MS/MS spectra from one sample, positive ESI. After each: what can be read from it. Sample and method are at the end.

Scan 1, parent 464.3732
strong (>30%): 222.113 [C12H16NO3+] 240.123 [C12H18NO4+]
medium (5-30%): 121.100 [C9H13+] 134.096 [C9H12N+] 148.112 [C10H14N+] 149.094 150.097 166.121 167.109 176.108 [C11H14NO+] 177.109 194.118 [C11H16NO2+] 204.105 223.117 335.237
weak (<5%): 119.083 125.063 431.832
Call: Ion formula C28H50NO4+; adduct and structure open. Class: Fatty Acyls. It comes off at 632 s.

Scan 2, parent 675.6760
strong (>30%): 338.342 [C22H44NO+]
medium (5-30%): 321.316 [C22H41O+] 339.345
weak (<5%): 107.085 114.091 125.096 135.121 163.147 184.073 207.094 268.262 279.087 303.305 337.103 340.346 617.397 673.531
Call: Ion formula C44H87N2O2+; adduct and structure open. Class: Fatty Acyls. It comes off at 638 s.

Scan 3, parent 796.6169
strong (>30%): 184.074 [C5H15NO4P+]
medium (5-30%): 150.070 160.101 185.076 233.166 359.298 613.561 614.542 716.437 792.577 793.585 793.653 794.537 794.587 794.637 794.965 796.622 [C46H87NO7P+ precursor]
weak (<5%): 609.499 [C37H70O4P+]
Call: [M+H]+ of PC O-38:4, C46H86NO7P (rule-based lipid annotation). It comes off at 640 s.

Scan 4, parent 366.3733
strong (>30%): 284.295 [C18H38NO+ (C6H10 lost)] 366.373 [C24H48NO+ precursor]
medium (5-30%): 102.090 [C5H12NO+] 164.878 285.297 364.320
Call: Ion formula C24H48NO+; adduct and structure open. It comes off at 663 s.
Candidates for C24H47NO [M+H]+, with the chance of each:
- 37% N-cyclohexyloctadecanamide, CCCCCCCCCCCCCCCCCC(=O)NC1CCCCC1
- 4% N-(3-ethylcyclobutyl)octadecanamide, CCCCCCCCCCCCCCCCCC(=O)NC1CC(CC)C1
- 4% N-cyclohexyl-7-ethyl-2-pentylundecanamide, CCCCCC(CCCCC(CC)CCCC)C(=O)NC1CCCCC1
- 55% other

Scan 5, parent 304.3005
strong (>30%): 304.301 [C21H38N+ precursor]
medium (5-30%): 91.053 [C7H7+] 212.239 [C14H30N+ (C7H8 lost)]
weak (<5%): 135.082
Call: Ion formula C21H38N+; adduct and structure open. Class: Benzene and substituted derivatives. It comes off at 731 s.

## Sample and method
Organism or sample type: Tunicata
Mass spectrometer: Bruker Maxis qTOF
Preparation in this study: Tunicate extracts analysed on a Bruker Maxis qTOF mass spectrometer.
Material: tunicate extract
Setting: South Africa marine collection
Method: Bruker Maxis qTOF
Study: South African Tunicate Collection
